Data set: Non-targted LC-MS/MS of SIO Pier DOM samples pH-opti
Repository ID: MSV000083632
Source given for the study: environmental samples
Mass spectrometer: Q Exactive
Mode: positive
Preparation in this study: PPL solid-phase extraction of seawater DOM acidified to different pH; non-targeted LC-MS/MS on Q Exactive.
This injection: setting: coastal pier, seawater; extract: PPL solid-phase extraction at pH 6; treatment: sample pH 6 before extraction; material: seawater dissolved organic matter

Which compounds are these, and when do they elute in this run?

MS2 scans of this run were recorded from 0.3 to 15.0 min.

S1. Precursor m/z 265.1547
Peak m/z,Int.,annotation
265.1553,999,C14H21N2O3+ (precursor)
247.1441,254,C14H19N2O2+
247.1075,153,
192.1382,72,C12H18NO+
229.1342,70,C14H17N2O+
142.0497,67,C6H8NO3+
248.1280,66,C14H18NO3+
237.1231,55,C12H17N2O3+
219.1129,52,C12H15N2O2+
174.0913,43,C11H12NO+
220.0950,37,
149.1326,33,C11H17+
189.1033,32,
229.0963,28,
221.1287,25,C12H17N2O2+
191.1180,24,C11H15N2O+
203.1179,24,C12H15N2O+
202.0859,22,C12H12NO2+
217.0967,21,C12H13N2O2+
248.0918,21,
178.0859,20,C10H12NO2+
224.1288,20,C12H18NO3+
Annotation: The ion is C14H21N2O3+. (p = 0.98). Retention 2.9 min.

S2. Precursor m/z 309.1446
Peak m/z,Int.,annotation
309.1443,999,C15H21N2O5+ (precursor)
291.1334,240,C15H19N2O4+
231.1009,185,C14H15O3+
292.1167,158,C15H18NO5+
274.1064,106,C15H16NO4+
273.1237,89,C15H17N2O3+
246.1123,85,C14H16NO3+
264.1218,58,
124.0756,58,C7H10NO+
204.1013,54,C12H14NO2+
154.0863,51,C8H12NO2+
133.1010,50,C10H13+
291.1703,47,
180.0655,47,C9H10NO3+
191.1061,44,C12H15O2+
263.1399,39,
203.1056,38,C13H15O2+
152.0704,37,C8H10NO2+
249.1137,37,
95.0490,31,C6H7O+
228.1018,31,C14H14NO2+
245.1267,30,
Annotation: The ion is C15H21N2O5+. (p = 1.00). Retention 2.9 min.

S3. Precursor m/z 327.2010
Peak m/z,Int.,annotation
89.0596,999,C4H9O2+
133.0857,633,C6H13O3+
177.1119,139,C8H17O4+
327.2010,119,C14H31O8+ (precursor)
87.0440,27,
283.1747,24,
239.1486,22,
Annotation: The ion is C14H31O8+. (p = 1.00). Retention 3.3 min.

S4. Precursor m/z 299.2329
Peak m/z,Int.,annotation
231.1700,999,C11H23N2O3+
299.2330,833,C16H31N2O3+ (precursor)
154.1224,678,C9H16NO+
114.0913,359,C6H12NO+
171.1490,347,C9H19N2O+
213.1597,142,C11H21N2O2+
282.1350,83,
263.1274,80,
217.1220,77,
175.1116,75,
281.1377,74,
112.0756,69,C6H10NO+
101.0598,63,C5H9O2+
109.0646,56,C7H9O+
124.0756,55,C7H10NO+
203.1057,55,
245.1173,54,
133.1010,53,C10H13+
145.1013,53,C11H13+
97.0647,52,C6H9O+
254.1384,50,
161.0956,49,C11H13O+
Annotation: The ion is C16H31N2O3+. (p = 0.98). Retention 3.5 min.

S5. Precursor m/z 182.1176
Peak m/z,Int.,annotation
182.1173,999,C10H16NO2+ (precursor)
85.0648,561,C5H9O+
164.1070,153,C10H14NO+
98.0599,84,C5H8NO+
165.0545,52,
141.1127,37,
141.0908,33,C8H13O2+
154.1223,31,C9H16NO+
136.0756,30,C8H10NO+
123.0802,28,C8H11O+
136.1117,24,C9H14N+
124.1118,24,C8H14N+
95.0854,22,
138.0435,20,
164.0701,19,
154.0858,18,
124.0760,18,
103.0752,14,
164.1432,13,
140.0701,13,
89.0594,12,
117.9974,12,
Annotation: The ion is C10H16NO2+. (p = 1.00). Retention 3.2 min.

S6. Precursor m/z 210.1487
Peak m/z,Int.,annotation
210.1477,999,C12H20NO2+ (precursor)
192.1375,86,C12H18NO+
192.1012,84,
87.0442,55,C4H7O2+
164.1061,46,C10H14NO+
107.0702,43,
151.0753,43,C9H11O2+
164.1429,38,C11H18N+
169.0849,38,
81.0700,34,C6H9+
123.0803,30,C8H11O+
109.0646,29,C7H9O+
167.0637,27,
150.0906,27,C9H12NO+
149.0533,27,
117.0904,25,C6H13O2+
166.0492,24,
144.9602,21,
95.0485,21,C6H7O+
165.0901,21,C10H13O2+
193.0843,21,
89.0593,21,
Annotation: The ion is C12H20NO2+. (p = 0.99). Retention 3.6 min.

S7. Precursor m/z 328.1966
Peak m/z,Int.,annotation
99.0440,999,C5H7O2+
117.0545,235,C5H9O3+
328.1925,206,C13H30NO8+ (precursor)
89.0596,112,C4H9O2+
311.1690,96,C13H27O8+
133.0857,73,C6H13O3+
275.1282,66,
161.0810,51,C7H13O4+
267.1439,49,C11H23O7+
293.1360,40,
205.1069,34,
311.1191,27,
82.0653,25,
191.0699,24,
283.1734,23,
177.1130,23,
103.0388,23,
215.1397,23,
103.0752,21,
287.1374,21,
Annotation: Likely formula C13H26O8 ([M+NH4]+, ion C13H30NO8+). (p = 0.96). Retention 3.4 min.

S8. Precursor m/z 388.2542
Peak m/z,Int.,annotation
89.0597,999,C4H9O2+
133.0858,724,C6H13O3+
371.2272,359,C16H35O9+
177.1120,229,C8H17O4+
283.1739,44,C12H27O7+
87.0440,42,C4H7O2+
388.2526,37,C16H38NO9+ (precursor)
327.2015,34,
221.1382,29,
370.1747,23,
131.0703,21,
Annotation: [M+NH4]+ of C16H34O9: Octaethylene glycol, OCCOCCOCCOCCOCCOCCOCCOCCO. (p = 0.91). Retention 3.7 min.
Possible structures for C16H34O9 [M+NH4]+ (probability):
Octaethylene glycol, OCCOCCOCCOCCOCCOCCOCCOCCO, p=91%
something else, p=9%

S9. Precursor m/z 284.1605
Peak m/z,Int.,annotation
284.1603,999,C13H22N3O4+ (precursor)
266.1504,238,C13H20N3O3+
170.0923,83,C7H12N3O2+
248.1403,53,
89.0598,28,C4H9O2+
267.1369,27,
266.2095,27,
156.0768,26,C6H10N3O2+
222.1599,26,C12H20N3O+
224.1025,25,C10H14N3O3+
133.0861,18,C6H13O3+
240.1710,18,C12H22N3O2+
240.1346,17,C11H18N3O3+
126.1023,15,C6H12N3+
206.1286,15,C11H16N3O+
204.1496,14,C12H18N3+
207.1015,14,C12H15O3+
110.0710,14,C5H8N3+
224.1645,13,
266.1754,12,
224.1278,11,C12H18NO3+
138.0658,11,C6H8N3O+
Annotation: Ion formula probably C13H22N3O4+. (p = 0.85). Retention 3.6 min.

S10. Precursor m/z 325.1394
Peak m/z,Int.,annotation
325.1393,999,C15H21N2O6+ (precursor)
245.1281,467,C14H17N2O2+
261.1238,372,C14H17N2O3+
307.1275,283,
138.0548,280,C7H8NO2+
289.1177,247,C15H17N2O4+
138.0910,185,C8H12NO+
250.1071,145,C13H16NO4+
307.1645,109,
124.0756,105,C7H10NO+
238.1075,96,C12H16NO4+
221.0793,96,
152.0706,85,C8H10NO2+
174.0911,82,C11H12NO+
233.1294,75,
95.0489,66,C6H7O+
246.1118,66,C14H16NO3+
87.0438,60,C4H7O2+
219.1018,58,C13H15O3+
178.0866,56,C10H12NO2+
307.2072,55,
290.1022,54,C15H16NO5+
Annotation: The ion is C15H21N2O6+. (p = 0.98). Retention 3.2 min.

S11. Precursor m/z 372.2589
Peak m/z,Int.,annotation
327.2010,999,C14H31O8+
133.0858,866,C6H13O3+
89.0597,859,C4H9O2+
177.1119,281,C8H17O4+
372.2592,152,C16H38NO8+ (precursor)
239.1487,57,C10H23O6+
283.1747,55,C12H27O7+
221.1381,53,
87.0441,24,
Annotation: Likely formula C16H34O8 ([M+NH4]+, ion C16H38NO8+). Class: Organooxygen compounds. (p = 0.96). Retention 3.3 min.
Possible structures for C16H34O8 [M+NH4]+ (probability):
CCOCCOCCOCCOCCOCCOCCOCCO, p=20%
something else, p=80%

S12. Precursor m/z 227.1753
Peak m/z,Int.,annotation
100.1120,999,C6H14N+
227.1751,511,C12H23N2O2+ (precursor)
209.1650,329,C12H21N2O+
182.1174,83,C10H16NO2+
151.0749,72,
149.0960,65,C10H13O+
109.0646,60,C7H9O+
123.0804,59,C8H11O+
191.1064,59,
95.0490,59,C6H7O+
165.0886,56,
209.1174,47,
99.0442,46,C5H7O2+
107.0855,45,C8H11+
210.1111,41,
83.0855,39,
169.0851,38,
81.0700,37,
95.0853,36,
97.0646,34,
93.0698,32,
83.0494,32,
Annotation: Ion formula probably C12H23N2O2+. (p = 0.85). Retention 2.9 min.

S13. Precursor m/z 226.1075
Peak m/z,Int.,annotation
226.1074,999,C11H16NO4+ (precursor)
208.0966,723,C11H14NO3+
137.0595,575,C8H9O2+
209.0804,91,C11H13O4+
182.0792,89,
161.9693,61,
180.1017,59,C10H14NO2+
208.1704,52,
161.9449,43,
81.0699,40,C6H9+
208.1325,35,
84.9598,32,
95.0492,32,C6H7O+
165.0542,30,C9H9O3+
179.9552,29,
109.0647,24,
166.1225,22,
121.0644,22,
181.0500,21,
191.0693,20,
190.0853,19,
162.0076,19,
Annotation: Likely formula C11H15NO4 ([M+H]+, ion C11H16NO4+). (p = 0.87). Retention 3.1 min.

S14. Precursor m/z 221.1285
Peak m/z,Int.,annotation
203.1176,999,C12H15N2O+
221.1283,558,C12H17N2O2+ (precursor)
175.1230,71,C11H15N2+
146.0836,39,
188.0935,34,
180.1013,22,
Annotation: Likely formula C12H16N2O2 ([M+H]+, ion C12H17N2O2+). (p = 0.81). Retention 3.1 min.

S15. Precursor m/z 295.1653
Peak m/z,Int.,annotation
250.1435,999,C14H20NO3+
295.1652,379,C15H23N2O4+ (precursor)
278.1380,279,C15H20NO4+
277.1527,68,
277.1155,57,
254.1390,34,
139.0750,34,
232.1323,29,
110.0598,28,
124.0753,25,
109.0647,25,
222.1202,24,
84.0807,24,
232.0961,22,
259.1340,21,
260.1260,21,
175.1110,20,
112.0752,20,
Annotation: The ion is C15H23N2O4+. (p = 0.99). Retention 3.2 min.

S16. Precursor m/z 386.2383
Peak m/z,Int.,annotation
103.0389,999,C4H7O3+
341.1803,901,C14H29O9+
133.0858,619,C6H13O3+
89.0597,586,C4H9O2+
87.0440,244,C4H7O2+
386.2389,224,C16H36NO9+ (precursor)
147.0649,173,C6H11O4+
177.1120,172,C8H17O4+
131.0701,139,C6H11O3+
235.1175,128,
207.1225,116,C9H19O5+
191.0913,92,C8H15O5+
295.1748,88,C13H27O7+
175.0965,87,C8H15O4+
323.1692,86,C14H27O8+
313.1852,82,C13H29O8+
163.0961,60,C7H15O4+
103.0753,52,C5H11O2+
121.0860,49,C5H13O3+
107.0702,43,C4H11O3+
221.1388,39,
119.0703,38,
Annotation: Likely formula C16H32O9 ([M+NH4]+, ion C16H36NO9+). (p = 0.97). Retention 3.4 min.
Possible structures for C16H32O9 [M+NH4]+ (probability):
CCOC(=O)COCCOCCOCCOCCOCCOCCO, p=14%
something else, p=86%

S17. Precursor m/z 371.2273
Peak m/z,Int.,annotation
89.0596,999,C4H9O2+
133.0857,612,C6H13O3+
177.1119,151,C8H17O4+
371.2283,66,C16H35O9+ (precursor)
87.0440,39,
Annotation: The ion is C16H35O9+. Class: Organooxygen compounds. (p = 0.99). Retention 3.6 min.

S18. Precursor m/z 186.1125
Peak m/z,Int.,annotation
110.0599,999,C6H8NO+
186.1124,548,C9H16NO3+ (precursor)
127.0626,306,
142.0860,242,C7H12NO2+
169.0316,150,
112.0755,150,C6H10NO+
154.0860,78,C8H12NO2+
168.1006,65,
168.1378,34,
84.9598,33,
107.0257,31,
141.0368,31,
168.0475,29,
151.0756,29,
123.0804,29,
169.0857,27,
169.0627,26,
126.0911,24,
82.0652,22,
89.0596,21,
152.0466,20,
Annotation: The ion is C9H16NO3+. (p = 0.99). Retention 2.9 min.

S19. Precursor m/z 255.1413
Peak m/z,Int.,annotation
255.1415,999,C14H23O2S+ (precursor)
195.1200,261,C12H19S+
141.0367,170,C7H9OS+
97.0105,64,C5H5S+
159.0474,59,C7H11O2S+
237.1271,50,
101.0421,46,C5H9S+
113.0419,38,C6H9S+
210.1127,36,
161.1324,33,C12H17+
87.0264,33,C4H7S+
93.0699,31,C7H9+
99.0263,29,C5H7S+
121.1011,28,C9H13+
124.0757,28,
95.0855,27,C7H11+
95.0491,27,C6H7O+
127.0212,26,C6H7OS+
81.0700,24,C6H9+
119.0856,23,C9H11+
169.1050,23,C10H17S+
107.0854,22,C8H11+
Annotation: The ion is C14H23O2S+. (p = 0.99). Retention 3.0 min.

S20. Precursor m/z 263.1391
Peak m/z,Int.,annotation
263.1394,999,C14H19N2O3+ (precursor)
245.1291,356,C14H17N2O2+
116.0706,109,C5H10NO2+
120.0806,98,C8H10N+
222.1124,47,C12H16NO3+
218.1175,46,C13H16NO2+
245.0955,44,
219.1487,40,C13H19N2O+
217.1350,38,
245.1644,33,
235.1436,32,C13H19N2O2+
124.0752,29,C7H10NO+
221.1291,27,C12H17N2O2+
138.0549,27,C7H8NO2+
246.1118,25,C14H16NO3+
157.0757,23,C10H9N2+
217.0975,22,C12H13N2O2+
93.0698,22,C7H9+
109.0647,22,C7H9O+
119.0854,21,C9H11+
131.0852,21,C10H11+
176.1064,21,C11H14NO+
Annotation: The ion is C14H19N2O3+. (p = 0.99). Retention 3.5 min.

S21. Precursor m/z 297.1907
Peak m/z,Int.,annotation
103.0753,999,C5H11O2+
89.0596,863,C4H9O2+
133.0857,455,C6H13O3+
279.1302,416,
252.1227,416,
147.1015,209,C7H15O3+
261.1148,209,
280.1185,202,
234.1124,189,
103.0389,182,C4H7O3+
124.0755,159,
233.1158,158,
261.1487,134,
87.0441,130,C4H7O2+
110.0601,128,
107.0854,116,C8H11+
215.1063,116,
109.0648,111,C7H9O+
177.0907,111,
191.1065,108,
173.0961,105,
97.0646,101,C6H9O+
Annotation: Likely formula C13H28O7 ([M+H]+, ion C13H29O7+). (p = 0.95). Retention 3.7 min.
Possible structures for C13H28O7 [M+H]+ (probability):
hexaethylene glycol monomethyl ether, COCCOCCOCCOCCOCCOCCO, p=46%
something else, p=54%

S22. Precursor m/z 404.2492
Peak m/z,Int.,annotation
87.0440,999,C4H7O2+
89.0597,172,C4H9O2+
131.0702,167,C6H11O3+
133.0856,146,C6H13O3+
113.0594,139,C6H9O2+
175.0963,128,C8H15O4+
351.2021,98,C16H31O8+
157.0859,66,C8H13O3+
404.2474,52,C16H38NO10+ (precursor)
363.1534,34,
219.1232,33,
95.0492,32,
263.1501,29,
245.1383,29,
177.1119,29,
239.1481,26,
117.0914,24,
271.9790,20,
Annotation: The ion is C16H38NO10+. This ion alone may not settle the call. (p = 0.93). Retention 3.3 min.

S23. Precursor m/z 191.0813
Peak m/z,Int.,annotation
191.0813,999,C10H11N2O2+ (precursor)
147.0551,473,C8H7N2O+
173.0708,379,C10H9N2O+
167.9768,65,
139.9820,35,
116.9660,21,
Annotation: The ion is C10H11N2O2+. (p = 1.00). Retention 3.6 min.
Possible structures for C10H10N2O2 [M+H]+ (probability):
3-(2-Hydroxyethyl)quinazolin-4(3H)-one, O=c1c2ccccc2ncn1CCO, p=10%
something else, p=90%

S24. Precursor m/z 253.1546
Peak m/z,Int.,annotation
152.0704,999,C8H10NO2+
253.1557,677,C13H21N2O3+ (precursor)
208.1329,667,C12H18NO2+
218.1173,323,C13H16NO2+
236.1279,316,C13H18NO3+
103.0389,240,C4H7O3+
190.1222,132,C12H16NO+
235.1483,129,
175.1113,78,C12H15O+
212.1274,74,C11H18NO3+
217.1203,67,
236.0349,63,
119.0855,60,C9H11+
189.1278,50,
153.0911,48,C9H13O2+
161.0955,47,C11H13O+
173.0965,43,C12H13O+
124.0758,41,C7H10NO+
123.0806,40,C8H11O+
147.0806,39,
193.1229,38,
147.1172,35,
Annotation: Ion formula probably C13H21N2O3+. (p = 0.88). Retention 3.5 min.
